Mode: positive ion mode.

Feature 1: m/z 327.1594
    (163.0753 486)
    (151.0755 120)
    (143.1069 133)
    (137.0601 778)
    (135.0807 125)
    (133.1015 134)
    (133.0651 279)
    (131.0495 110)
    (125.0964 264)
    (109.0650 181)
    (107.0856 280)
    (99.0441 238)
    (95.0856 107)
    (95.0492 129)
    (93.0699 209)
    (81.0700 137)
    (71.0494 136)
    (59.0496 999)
Ion formula probably C20H23O4+. Confidence 0.81. RT 3.2 min.
Peak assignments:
59.0496 C3H7O+
71.0494 C4H7O+
81.0700 C6H9+
93.0699 C7H9+
95.0492 C6H7O+
95.0856 C7H11+
99.0441 C5H7O2+
107.0856 C8H11+
109.0650 C7H9O+
125.0964 C8H13O+
131.0495 C9H7O+
133.0651 C9H9O+
133.1015 C10H13+
135.0807 C9H11O+
137.0601 C8H9O2+
143.1069 C8H15O2+
151.0755 C9H11O2+
163.0753 C10H11O2+

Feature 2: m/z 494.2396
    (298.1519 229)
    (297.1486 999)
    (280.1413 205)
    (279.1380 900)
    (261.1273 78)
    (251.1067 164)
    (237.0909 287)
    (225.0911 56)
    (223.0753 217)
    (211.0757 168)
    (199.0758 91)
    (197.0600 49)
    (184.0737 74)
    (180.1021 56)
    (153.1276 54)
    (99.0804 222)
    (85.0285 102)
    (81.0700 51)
C25H36NO9+; most likely C25H32O9 as [M+NH4]+. No structure assigned. Confidence 0.97. RT 3.2 min.
Peak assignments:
81.0700 C6H9+
85.0285 C4H5O2+
99.0804 C6H11O+
153.1276 C10H17O+
180.1021 C10H14NO2+
197.0600 C13H9O2+
199.0758 C13H11O2+
211.0757 C14H11O2+
223.0753 C15H11O2+
225.0911 C15H13O2+
237.0909 C16H13O2+
251.1067 C17H15O2+
261.1273 C19H17O+
297.1486 C19H21O3+

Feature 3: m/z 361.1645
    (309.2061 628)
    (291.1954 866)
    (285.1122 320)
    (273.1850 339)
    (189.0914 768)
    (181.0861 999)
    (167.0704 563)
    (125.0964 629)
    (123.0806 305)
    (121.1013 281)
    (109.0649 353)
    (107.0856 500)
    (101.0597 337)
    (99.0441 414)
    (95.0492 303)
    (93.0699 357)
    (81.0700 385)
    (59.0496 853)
The ion is C20H25O6+. Confidence 0.99. RT 3.2 min.
Peak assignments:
59.0496 C3H7O+
81.0700 C6H9+
93.0699 C7H9+
95.0492 C6H7O+
99.0441 C5H7O2+
101.0597 C5H9O2+
107.0856 C8H11+
109.0649 C7H9O+
121.1013 C9H13+
123.0806 C8H11O+
125.0964 C8H13O+
167.0704 C9H11O3+
181.0861 C10H13O3+
189.0914 C12H13O2+
273.1850 C18H25O2+
285.1122 C17H17O4+

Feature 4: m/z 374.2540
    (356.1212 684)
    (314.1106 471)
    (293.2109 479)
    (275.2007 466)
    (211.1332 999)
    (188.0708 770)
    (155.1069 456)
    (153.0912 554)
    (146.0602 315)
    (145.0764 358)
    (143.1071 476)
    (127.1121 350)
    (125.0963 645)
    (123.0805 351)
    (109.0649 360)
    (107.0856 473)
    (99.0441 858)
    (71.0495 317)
The ion is C19H36NO6+. Confidence 0.93. RT 3.3 min.
Peak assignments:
71.0495 C4H7O+
99.0441 C5H7O2+
107.0856 C8H11+
109.0649 C7H9O+
123.0805 C8H11O+
125.0963 C8H13O+
127.1121 C8H15O+
143.1071 C8H15O2+
153.0912 C9H13O2+
155.1069 C9H15O2+
188.0708 C11H10NO2+
211.1332 C12H19O3+
275.2007 C18H27O2+
293.2109 C18H29O3+

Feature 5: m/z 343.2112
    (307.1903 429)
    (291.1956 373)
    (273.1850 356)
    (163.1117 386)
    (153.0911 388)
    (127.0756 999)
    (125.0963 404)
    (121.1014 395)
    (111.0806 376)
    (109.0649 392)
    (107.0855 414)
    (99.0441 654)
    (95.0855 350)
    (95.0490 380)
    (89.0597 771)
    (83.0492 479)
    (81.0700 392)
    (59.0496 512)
Ion formula probably C18H31O6+. Confidence 0.80. RT 3.3 min.
Peak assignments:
59.0496 C3H7O+
81.0700 C6H9+
83.0492 C5H7O+
89.0597 C4H9O2+
95.0490 C6H7O+
95.0855 C7H11+
99.0441 C5H7O2+
107.0855 C8H11+
109.0649 C7H9O+
111.0806 C7H11O+
121.1014 C9H13+
125.0963 C8H13O+
127.0756 C7H11O2+
153.0911 C9H13O2+
163.1117 C11H15O+
307.1903 C18H27O4+

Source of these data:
Source: Homo sapiens
Mass spectrometer: Q Exactive
Study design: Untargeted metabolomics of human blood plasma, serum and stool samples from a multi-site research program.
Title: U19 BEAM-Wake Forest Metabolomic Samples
